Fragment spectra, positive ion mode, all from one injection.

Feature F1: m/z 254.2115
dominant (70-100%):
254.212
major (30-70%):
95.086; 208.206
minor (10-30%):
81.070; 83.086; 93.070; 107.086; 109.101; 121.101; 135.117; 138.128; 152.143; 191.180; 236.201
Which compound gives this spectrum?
Composition C15H28NO2+; not identified further. (p = 0.99). RT 8.9 min.
Assigned peaks: 81.070 C6H9+; 83.086 C6H11+; 93.070 C7H9+; 95.086 C7H11+; 107.086 C8H11+; 109.101 C8H13+; 135.117 C10H15+; 138.128 C9H16N+; 152.143 C10H18N+; 191.180 C14H23+ (loss of CH5NO2); 208.206 C14H26N+ (loss of CH2O2); 236.201 C15H26NO+ (loss of H2O); 254.212 C15H28NO2+ precursor

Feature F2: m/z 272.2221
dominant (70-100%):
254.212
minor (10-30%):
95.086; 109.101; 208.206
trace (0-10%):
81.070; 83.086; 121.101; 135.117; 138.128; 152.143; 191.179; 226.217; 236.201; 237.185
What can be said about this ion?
Ion C15H30NO3+, likely [M+H]+ of C15H29NO3; structure open. (p = 0.98). RT 8.9 min.
Assigned peaks: 81.070 C6H9+; 83.086 C6H11+; 95.086 C7H11+; 109.101 C8H13+; 135.117 C10H15+; 138.128 C9H16N+; 152.143 C10H18N+; 191.179 C14H23+ (loss of CH7NO3); 208.206 C14H26N+ (loss of CH2O2 + H2O); 226.217 C14H28NO+ (loss of CH2O2); 236.201 C15H26NO+ (loss of 2 H2O); 237.185 C15H25O2+ (loss of H2O + NH3); 254.212 C15H28NO2+ (loss of H2O)
Candidates for C15H29NO3 [M+H]+, with the chance of each: 15-amino-15-oxopentadecanoic acid, NC(=O)CCCCCCCCCCCCCC(=O)O (in silico) 0.16; none of these 0.84

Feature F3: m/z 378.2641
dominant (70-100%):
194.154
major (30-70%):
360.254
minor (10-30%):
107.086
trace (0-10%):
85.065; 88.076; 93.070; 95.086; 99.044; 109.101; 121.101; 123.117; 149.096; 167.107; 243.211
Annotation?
Composition C22H36NO4+; not identified further. (p = 0.99). RT 8.9 min.
Assigned peaks: 85.065 C5H9O+; 88.076 C4H10NO+; 93.070 C7H9+; 95.086 C7H11+; 99.044 C5H7O2+; 107.086 C8H11+; 109.101 C8H13+; 123.117 C9H15+; 149.096 C10H13O+; 167.107 C10H15O2+; 194.154 C12H20NO+; 243.211 C18H27+; 360.254 C22H34NO3+ (loss of H2O)

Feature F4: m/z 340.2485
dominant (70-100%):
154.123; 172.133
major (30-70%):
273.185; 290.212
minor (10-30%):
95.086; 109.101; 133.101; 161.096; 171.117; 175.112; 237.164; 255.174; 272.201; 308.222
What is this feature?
Composition C19H34NO4+; not identified further. (p = 0.98). RT 8.9 min.
Assigned peaks: 95.086 C7H11+; 109.101 C8H13+; 154.123 C9H16NO+; 161.096 C11H13O+; 171.117 C13H15+; 172.133 C9H18NO2+; 175.112 C12H15O+; 237.164 C18H21+; 255.174 C18H23O+ (loss of CH11NO3); 272.201 C18H26NO+ (loss of CH8O3); 273.185 C18H25O2+ (loss of CH9NO2); 290.212 C18H28NO2+ (loss of CH6O2); 308.222 C18H30NO3+ (loss of CH4O)

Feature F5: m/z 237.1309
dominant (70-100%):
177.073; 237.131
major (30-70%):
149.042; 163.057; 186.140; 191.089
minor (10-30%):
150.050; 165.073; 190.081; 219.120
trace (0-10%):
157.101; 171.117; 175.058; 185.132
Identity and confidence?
Composition C14H21OS+; not identified further. (p = 0.99). RT 8.9 min.
Assigned peaks: 149.042 C9H9S+ (loss of C5H12O); 150.050 C9H10S+•; 157.101 C12H13+ (loss of C2H8OS); 163.057 C10H11S+ (loss of C4H10O); 165.073 C10H13S+ (loss of C4H8O); 171.117 C13H15+ (loss of CH6OS); 175.058 C11H11S+ (loss of C3H10O); 177.073 C11H13S+ (loss of C3H8O); 186.140 C14H18+•; 190.081 C12H14S+•; 191.089 C12H15S+ (loss of C2H6O); 219.120 C14H19S+ (loss of H2O); 237.131 C14H21OS+ precursor

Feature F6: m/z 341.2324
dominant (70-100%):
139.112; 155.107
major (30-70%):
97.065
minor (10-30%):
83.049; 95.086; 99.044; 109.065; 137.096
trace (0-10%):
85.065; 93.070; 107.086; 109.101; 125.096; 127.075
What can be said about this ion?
Composition C19H33O5+; not identified further. (p = 0.91). RT 9.0 min.
Assigned peaks: 83.049 C5H7O+; 85.065 C5H9O+; 93.070 C7H9+; 95.086 C7H11+; 97.065 C6H9O+; 99.044 C5H7O2+; 107.086 C8H11+; 109.065 C7H9O+; 109.101 C8H13+; 125.096 C8H13O+; 127.075 C7H11O2+; 137.096 C9H13O+; 139.112 C9H15O+; 155.107 C9H15O2+

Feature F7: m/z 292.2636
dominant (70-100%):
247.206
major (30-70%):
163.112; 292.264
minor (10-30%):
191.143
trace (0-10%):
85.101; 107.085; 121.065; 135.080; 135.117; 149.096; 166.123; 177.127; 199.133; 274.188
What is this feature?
Composition C19H34NO+; not identified further. Class: Benzene and substituted derivatives. (p = 1.00). RT 9.0 min.
Assigned peaks: 135.080 C9H11O+; 149.096 C10H13O+; 163.112 C11H15O+; 177.127 C12H17O+; 191.143 C13H19O+; 247.206 C17H27O+ (loss of C2H7N); 292.264 C19H34NO+ precursor

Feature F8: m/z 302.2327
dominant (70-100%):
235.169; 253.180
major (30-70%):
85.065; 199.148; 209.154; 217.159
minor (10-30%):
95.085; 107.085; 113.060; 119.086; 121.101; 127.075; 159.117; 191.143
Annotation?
Composition C16H32NO4+; not identified further. (p = 0.99). RT 9.0 min.
Assigned peaks: 85.065 C5H9O+; 95.085 C7H11+; 107.085 C8H11+; 113.060 C6H9O2+; 119.086 C9H11+; 127.075 C7H11O2+; 159.117 C12H15+; 191.143 C13H19O+; 199.148 C15H19+; 209.154 C13H21O2+ (loss of C3H11NO2); 217.159 C15H21O+ (loss of CH11NO3); 235.169 C15H23O2+ (loss of CH9NO2); 253.180 C15H25O3+ (loss of CH7NO)

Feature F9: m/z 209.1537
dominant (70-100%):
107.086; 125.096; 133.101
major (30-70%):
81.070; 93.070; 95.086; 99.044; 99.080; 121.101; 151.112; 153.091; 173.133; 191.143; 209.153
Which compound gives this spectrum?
Composition C13H21O2+; not identified further. (p = 1.00). RT 9.0 min.
Assigned peaks: 81.070 C6H9+; 93.070 C7H9+; 95.086 C7H11+; 99.044 C5H7O2+; 99.080 C6H11O+; 107.086 C8H11+; 125.096 C8H13O+ (loss of C5H8O); 151.112 C10H15O+ (loss of C3H6O); 153.091 C9H13O2+ (loss of C4H8); 173.133 C13H17+ (loss of 2 H2O); 191.143 C13H19O+ (loss of H2O); 209.153 C13H21O2+ precursor

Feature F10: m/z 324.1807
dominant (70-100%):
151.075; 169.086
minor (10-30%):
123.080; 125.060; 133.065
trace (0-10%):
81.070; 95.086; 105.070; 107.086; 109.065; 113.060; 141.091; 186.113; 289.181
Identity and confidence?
Ion C17H26NO5+, likely [M+NH4]+ of C17H22O5; structure open. (p = 0.93). RT 9.0 min.
Assigned peaks: 95.086 C7H11+; 105.070 C8H9+; 125.060 C7H9O2+; 133.065 C9H9O+; 151.075 C9H11O2+; 169.086 C9H13O3+

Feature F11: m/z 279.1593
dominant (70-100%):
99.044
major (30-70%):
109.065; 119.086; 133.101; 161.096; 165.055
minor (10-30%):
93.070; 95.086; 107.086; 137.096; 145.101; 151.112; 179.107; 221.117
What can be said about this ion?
Composition C16H23O4+; not identified further. (p = 1.00). RT 9.0 min.
Assigned peaks: 93.070 C7H9+; 95.086 C7H11+; 99.044 C5H7O2+; 107.086 C8H11+; 109.065 C7H9O+; 119.086 C9H11+; 137.096 C9H13O+; 145.101 C11H13+; 151.112 C10H15O+; 161.096 C11H13O+; 165.055 C9H9O3+; 179.107 C11H15O2+; 221.117 C13H17O3+ (loss of C3H6O)

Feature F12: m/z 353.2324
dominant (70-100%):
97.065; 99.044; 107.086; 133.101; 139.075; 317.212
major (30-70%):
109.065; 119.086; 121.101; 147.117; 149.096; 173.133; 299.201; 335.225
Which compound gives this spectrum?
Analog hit: FA 18:2;O3 | [M+H-H2O]+ | delta +42.0106 | +C2H2O. 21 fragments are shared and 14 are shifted. Ion formula C20H33O5+. The link is tentative. RT 9.0 min.
Assigned peaks: 97.065 C6H9O+; 107.086 C8H11+; 109.065 C7H9O+; 119.086 C9H11+; 139.075 C8H11O2+; 147.117 C11H15+; 149.096 C10H13O+; 173.133 C13H17+; 299.201 C20H27O2+ (loss of 3 H2O); 317.212 C20H29O3+ (loss of 2 H2O)

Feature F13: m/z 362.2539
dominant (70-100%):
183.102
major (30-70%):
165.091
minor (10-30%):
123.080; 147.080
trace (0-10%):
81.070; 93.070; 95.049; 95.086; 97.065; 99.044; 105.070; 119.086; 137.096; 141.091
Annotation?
Composition C18H36NO6+; not identified further. (p = 0.99). RT 9.1 min.
Assigned peaks: 93.070 C7H9+; 95.049 C6H7O+; 95.086 C7H11+; 137.096 C9H13O+; 147.080 C10H11O+; 165.091 C10H13O2+; 183.102 C10H15O3+

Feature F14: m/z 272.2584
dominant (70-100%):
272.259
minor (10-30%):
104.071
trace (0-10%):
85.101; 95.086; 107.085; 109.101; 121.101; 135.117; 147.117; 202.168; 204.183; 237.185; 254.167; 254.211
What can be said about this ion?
Composition C16H34NO2+; not identified further. (p = 1.00). RT 9.1 min.
Assigned peaks: 85.101 C6H13+; 95.086 C7H11+; 104.071 C4H10NO2+; 107.085 C8H11+; 109.101 C8H13+; 135.117 C10H15+; 272.259 C16H34NO2+ precursor

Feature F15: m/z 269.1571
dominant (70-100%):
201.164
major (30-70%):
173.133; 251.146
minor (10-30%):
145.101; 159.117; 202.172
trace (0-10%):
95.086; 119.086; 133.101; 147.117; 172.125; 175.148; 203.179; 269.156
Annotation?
Ion formula probably C15H25O2S+. (p = 0.88). RT 9.1 min.
Assigned peaks: 95.086 C7H11+; 119.086 C9H11+; 145.101 C11H13+; 147.117 C11H15+; 159.117 C12H15+; 173.133 C13H17+ (loss of C2H8O2S); 175.148 C13H19+ (loss of C2H6O2S); 201.164 C15H21+ (loss of H4O2S); 202.172 C15H22+•; 203.179 C15H23+ (loss of H2O2S); 251.146 C15H23OS+ (loss of H2O); 269.156 C15H25O2S+ precursor

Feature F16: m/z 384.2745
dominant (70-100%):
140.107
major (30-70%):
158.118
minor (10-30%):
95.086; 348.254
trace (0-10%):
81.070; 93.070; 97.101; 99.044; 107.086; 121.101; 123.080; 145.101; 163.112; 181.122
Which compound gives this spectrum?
Ion C21H38NO5+, likely [M+H]+ of C21H37NO5; structure open. (p = 0.95). RT 9.1 min.
Assigned peaks: 95.086 C7H11+; 97.101 C7H13+; 107.086 C8H11+; 140.107 C8H14NO+; 158.118 C8H16NO2+; 181.122 C11H17O2+; 348.254 C21H34NO3+ (loss of 2 H2O)
Candidates for C21H37NO5 [M+H]+, with the chance of each: O=C(O)CCCCCCCCCCCC(=O)NCC1CCC(C(=O)O)CC1 (in silico) 0.12; none of these 0.88

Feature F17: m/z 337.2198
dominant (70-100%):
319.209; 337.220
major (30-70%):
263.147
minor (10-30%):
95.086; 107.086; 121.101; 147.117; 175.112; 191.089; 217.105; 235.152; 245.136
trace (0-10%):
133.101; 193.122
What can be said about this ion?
Formula only (level 4): ion C20H33O2S+; adduct uncertain. RT 9.2 min.
Assigned peaks: 95.086 C7H11+; 107.086 C8H11+; 147.117 C11H15+; 175.112 C12H15O+; 191.089 C12H15S+; 193.122 C12H17O2+; 235.152 C15H23S+; 263.147 C16H23OS+ (loss of C4H10O); 319.209 C20H31OS+ (loss of H2O); 337.220 C20H33O2S+ precursor

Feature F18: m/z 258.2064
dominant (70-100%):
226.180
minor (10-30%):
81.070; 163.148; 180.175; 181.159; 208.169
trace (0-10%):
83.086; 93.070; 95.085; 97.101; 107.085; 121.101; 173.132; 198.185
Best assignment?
Composition C14H28NO3+; not identified further. (p = 1.00). RT 9.2 min.
Assigned peaks: 81.070 C6H9+; 83.086 C6H11+; 93.070 C7H9+; 95.085 C7H11+; 97.101 C7H13+; 107.085 C8H11+; 163.148 C12H19+ (loss of C2H9NO3); 173.132 C13H17+ (loss of CH11NO3); 180.175 C12H22N+ (loss of C2H6O3); 181.159 C12H21O+ (loss of C2H7NO2); 198.185 C12H24NO+ (loss of C2H4O2); 208.169 C13H22NO+ (loss of CH6O2); 226.180 C13H24NO2+ (loss of CH4O)

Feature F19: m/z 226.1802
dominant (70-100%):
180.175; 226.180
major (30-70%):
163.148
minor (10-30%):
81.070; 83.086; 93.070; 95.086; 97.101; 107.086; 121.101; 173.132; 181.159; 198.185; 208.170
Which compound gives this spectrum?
Level 3: related to the [M+H-H2O]+ ion of Brassylic acid, O=C(O)CCCCCCCCCCCC(=O)O, with +HN -O (-0.9840 Da). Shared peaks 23, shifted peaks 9. Ion formula C13H24NO2+. Reads as O replaced by NH (such as acid to amide). The link is tentative. Co-elutes with F18, which gives this ion as a fragment: possibly formed in the source. RT 9.2 min.
Assigned peaks: 81.070 C6H9+; 83.086 C6H11+; 93.070 C7H9+; 95.086 C7H11+; 97.101 C7H13+; 107.086 C8H11+; 163.148 C12H19+ (loss of CH5NO2); 173.132 C13H17+ (loss of 2 H2O + NH3); 180.175 C12H22N+ (loss of CH2O2); 181.159 C12H21O+ (loss of CH3NO); 208.170 C13H22NO+ (loss of H2O); 226.180 C13H24NO2+ precursor

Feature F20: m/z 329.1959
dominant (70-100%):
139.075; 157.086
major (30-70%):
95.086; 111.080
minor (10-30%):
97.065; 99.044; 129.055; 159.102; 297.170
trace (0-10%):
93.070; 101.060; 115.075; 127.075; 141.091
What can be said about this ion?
Composition C17H29O6+; not identified further. (p = 0.99). RT 9.2 min.
Assigned peaks: 93.070 C7H9+; 95.086 C7H11+; 97.065 C6H9O+; 99.044 C5H7O2+; 101.060 C5H9O2+; 111.080 C7H11O+; 115.075 C6H11O2+; 127.075 C7H11O2+; 129.055 C6H9O3+; 139.075 C8H11O2+; 141.091 C8H13O2+; 157.086 C8H13O3+; 159.102 C8H15O3+; 297.170 C16H25O5+ (loss of CH4O)

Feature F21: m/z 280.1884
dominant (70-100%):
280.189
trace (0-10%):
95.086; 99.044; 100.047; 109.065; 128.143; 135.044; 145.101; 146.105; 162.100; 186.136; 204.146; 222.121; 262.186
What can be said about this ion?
Composition C14H27NNaO3+; not identified further. This ion alone may not settle the call. (p = 0.98). RT 9.2 min.
Assigned peaks: 95.086 C7H11+; 99.044 C5H7O2+; 109.065 C7H9O+; 128.143 C8H18N+; 145.101 C11H13+; 280.189 C14H27NNaO3+ precursor

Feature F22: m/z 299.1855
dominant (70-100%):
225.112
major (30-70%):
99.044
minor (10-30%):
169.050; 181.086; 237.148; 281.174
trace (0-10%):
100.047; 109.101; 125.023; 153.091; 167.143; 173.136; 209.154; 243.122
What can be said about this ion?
Composition C16H27O5+; not identified further. (p = 0.97). RT 9.2 min.
Assigned peaks: 99.044 C5H7O2+; 125.023 C6H5O3+; 153.091 C9H13O2+; 167.143 C11H19O+; 169.050 C8H9O4+; 181.086 C10H13O3+; 209.154 C13H21O2+ (loss of C3H6O3); 225.112 C12H17O4+ (loss of C4H10O); 237.148 C14H21O3+ (loss of C2H6O2); 243.122 C12H19O5+ (loss of C4H8); 281.174 C16H25O4+ (loss of H2O)

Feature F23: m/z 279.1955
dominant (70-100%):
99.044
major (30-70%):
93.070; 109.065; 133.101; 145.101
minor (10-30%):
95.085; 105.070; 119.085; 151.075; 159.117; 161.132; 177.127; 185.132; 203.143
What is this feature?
Ion C17H27O3+, likely [M+H]+ of C17H26O3; structure open. (p = 0.85). RT 9.2 min.
Assigned peaks: 93.070 C7H9+; 95.085 C7H11+; 99.044 C5H7O2+; 105.070 C8H9+; 109.065 C7H9O+; 119.085 C9H11+; 145.101 C11H13+; 151.075 C9H11O2+; 159.117 C12H15+; 161.132 C12H17+; 177.127 C12H17O+; 185.132 C14H17+ (loss of C3H10O3); 203.143 C14H19O+ (loss of C3H8O2)

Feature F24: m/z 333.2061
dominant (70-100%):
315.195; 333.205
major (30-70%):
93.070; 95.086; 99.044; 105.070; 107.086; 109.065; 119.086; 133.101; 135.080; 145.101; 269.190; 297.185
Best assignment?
Composition C20H29O4+; not identified further. (p = 1.00). RT 9.2 min.
Assigned peaks: 93.070 C7H9+; 95.086 C7H11+; 99.044 C5H7O2+; 105.070 C8H9+; 107.086 C8H11+; 109.065 C7H9O+; 119.086 C9H11+; 135.080 C9H11O+; 145.101 C11H13+; 269.190 C19H25O+ (loss of CH2O2 + H2O); 297.185 C20H25O2+ (loss of 2 H2O); 315.195 C20H27O3+ (loss of H2O); 333.205 C20H29O4+ precursor

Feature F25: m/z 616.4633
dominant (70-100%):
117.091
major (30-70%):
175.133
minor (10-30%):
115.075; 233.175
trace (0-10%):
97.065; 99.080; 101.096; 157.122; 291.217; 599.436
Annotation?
PPG (10), CC(O)COC(C)COC(C)COC(C)COC(C)COC(C)COC(C)COC(C)COC(C)COC(C)CO or a close isomer (C30H62O11, [M+NH4]+). Class: Organooxygen compounds. (p = 0.95). RT 9.2 min.
Assigned peaks: 99.080 C6H11O+; 115.075 C6H11O2+; 117.091 C6H13O2+; 175.133 C9H19O3+; 233.175 C12H25O4+; 291.217 C15H31O5+
Candidates for C30H62O11 [M+NH4]+, with the chance of each: PPG (10), CC(O)COC(C)COC(C)COC(C)COC(C)COC(C)COC(C)COC(C)COC(C)COC(C)CO 0.48; CC(O)COC(C)COC(C)COC(C)COC(C)COCC(C)OCC(C)OCC(C)OCC(C)OCC(C)O 0.10; none of these 0.42

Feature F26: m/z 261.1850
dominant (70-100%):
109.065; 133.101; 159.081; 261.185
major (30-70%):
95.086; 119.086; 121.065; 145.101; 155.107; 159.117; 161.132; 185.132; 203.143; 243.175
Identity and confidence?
Ion C17H25O2+, likely [M+H]+ of C17H24O2; structure open. (p = 0.86). RT 9.2 min.
Assigned peaks: 95.086 C7H11+; 109.065 C7H9O+; 119.086 C9H11+; 121.065 C8H9O+; 145.101 C11H13+; 155.107 C9H15O2+; 159.081 C11H11O+; 159.117 C12H15+; 161.132 C12H17+; 185.132 C14H17+ (loss of C3H8O2); 203.143 C14H19O+ (loss of C3H6O); 243.175 C17H23O+ (loss of H2O); 261.185 C17H25O2+ precursor

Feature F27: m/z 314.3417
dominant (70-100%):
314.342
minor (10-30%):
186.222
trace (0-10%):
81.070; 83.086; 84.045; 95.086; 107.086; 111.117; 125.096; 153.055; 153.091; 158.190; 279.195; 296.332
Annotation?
Ion formula probably C20H44NO+. (p = 0.89). RT 9.3 min.
Assigned peaks: 81.070 C6H9+; 83.086 C6H11+; 95.086 C7H11+; 111.117 C8H15+; 158.190 C10H24N+; 186.222 C12H28N+; 296.332 C20H42N+ (loss of H2O); 314.342 C20H44NO+ precursor

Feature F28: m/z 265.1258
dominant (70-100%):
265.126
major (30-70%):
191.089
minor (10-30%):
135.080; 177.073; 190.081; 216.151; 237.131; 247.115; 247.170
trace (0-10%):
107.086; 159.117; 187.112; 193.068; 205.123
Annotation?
Ion formula probably C15H21O2S+. (p = 0.73). RT 9.3 min.
Assigned peaks: 107.086 C8H11+; 135.080 C9H11O+; 159.117 C12H15+; 177.073 C11H13S+ (loss of C4H8O2); 187.112 C13H15O+ (loss of C2H6OS); 190.081 C12H14S+•; 191.089 C12H15S+ (loss of C3H6O2); 193.068 C11H13OS+ (loss of C4H8O); 205.123 C13H17O2+ (loss of C2H4S); 216.151 C15H20O+•; 237.131 C14H21OS+ (loss of CO); 247.115 C15H19OS+ (loss of H2O); 265.126 C15H21O2S+ precursor

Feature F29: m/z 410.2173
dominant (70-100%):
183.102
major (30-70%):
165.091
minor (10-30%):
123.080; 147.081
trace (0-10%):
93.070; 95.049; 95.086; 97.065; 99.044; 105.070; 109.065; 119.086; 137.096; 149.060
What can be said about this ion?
Ion C21H32NO7+, likely [M+NH4]+ of C21H28O7; structure open. (p = 0.98). RT 9.3 min.
Assigned peaks: 93.070 C7H9+; 95.049 C6H7O+; 95.086 C7H11+; 99.044 C5H7O2+; 105.070 C8H9+; 109.065 C7H9O+; 119.086 C9H11+; 137.096 C9H13O+; 147.081 C10H11O+; 149.060 C9H9O2+; 165.091 C10H13O2+; 183.102 C10H15O3+

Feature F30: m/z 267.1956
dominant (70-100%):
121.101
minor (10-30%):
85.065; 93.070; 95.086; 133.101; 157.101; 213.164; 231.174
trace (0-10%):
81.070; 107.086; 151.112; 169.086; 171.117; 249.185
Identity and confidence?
Composition C16H27O3+; not identified further. (p = 1.00). RT 9.4 min.
Assigned peaks: 81.070 C6H9+; 85.065 C5H9O+; 93.070 C7H9+; 95.086 C7H11+; 107.086 C8H11+; 151.112 C10H15O+; 169.086 C9H13O3+ (loss of C7H14); 171.117 C13H15+ (loss of C3H12O3); 213.164 C16H21+ (loss of 3 H2O); 231.174 C16H23O+ (loss of 2 H2O); 249.185 C16H25O2+ (loss of H2O)

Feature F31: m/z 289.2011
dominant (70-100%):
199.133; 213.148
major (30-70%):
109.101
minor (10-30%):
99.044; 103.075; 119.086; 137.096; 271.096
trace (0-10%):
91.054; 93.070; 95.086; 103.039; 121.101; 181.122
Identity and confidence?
Ion C15H29O5+, likely [M+H]+ of C15H28O5; structure open. (p = 0.94). RT 9.4 min.
Assigned peaks: 91.054 C7H7+; 93.070 C7H9+; 95.086 C7H11+; 99.044 C5H7O2+; 103.039 C4H7O3+; 103.075 C5H11O2+; 109.101 C8H13+; 119.086 C9H11+; 137.096 C9H13O+; 199.133 C11H19O3+ (loss of C4H10O2); 213.148 C12H21O3+ (loss of C3H8O2)

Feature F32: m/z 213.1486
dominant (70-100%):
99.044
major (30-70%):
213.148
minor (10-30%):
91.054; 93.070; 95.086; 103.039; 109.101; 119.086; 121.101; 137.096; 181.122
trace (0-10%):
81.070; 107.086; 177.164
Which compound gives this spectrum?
Composition C12H21O3+; not identified further. (p = 1.00). RT 9.4 min.
Assigned peaks: 81.070 C6H9+; 91.054 C7H7+; 93.070 C7H9+; 95.086 C7H11+; 99.044 C5H7O2+; 103.039 C4H7O3+; 107.086 C8H11+; 109.101 C8H13+; 119.086 C9H11+ (loss of C3H10O3); 137.096 C9H13O+ (loss of C3H8O2); 181.122 C11H17O2+ (loss of CH4O); 213.148 C12H21O3+ precursor

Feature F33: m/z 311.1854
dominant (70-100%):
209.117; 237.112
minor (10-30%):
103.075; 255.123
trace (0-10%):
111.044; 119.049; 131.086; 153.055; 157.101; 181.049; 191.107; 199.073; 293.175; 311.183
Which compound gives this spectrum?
Composition C17H27O5+; not identified further. (p = 0.99). RT 9.4 min.
Assigned peaks: 103.075 C5H11O2+; 111.044 C6H7O2+; 119.049 C8H7O+; 153.055 C8H9O3+; 157.101 C12H13+; 181.049 C9H9O4+; 191.107 C12H15O2+; 209.117 C12H17O3+; 237.112 C13H17O4+ (loss of C4H10O); 255.123 C13H19O5+ (loss of C4H8); 293.175 C17H25O4+ (loss of H2O); 311.183 C17H27O5+ precursor

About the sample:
Source given for the study: environmental samples
MS platform: Q Exactive
Preparation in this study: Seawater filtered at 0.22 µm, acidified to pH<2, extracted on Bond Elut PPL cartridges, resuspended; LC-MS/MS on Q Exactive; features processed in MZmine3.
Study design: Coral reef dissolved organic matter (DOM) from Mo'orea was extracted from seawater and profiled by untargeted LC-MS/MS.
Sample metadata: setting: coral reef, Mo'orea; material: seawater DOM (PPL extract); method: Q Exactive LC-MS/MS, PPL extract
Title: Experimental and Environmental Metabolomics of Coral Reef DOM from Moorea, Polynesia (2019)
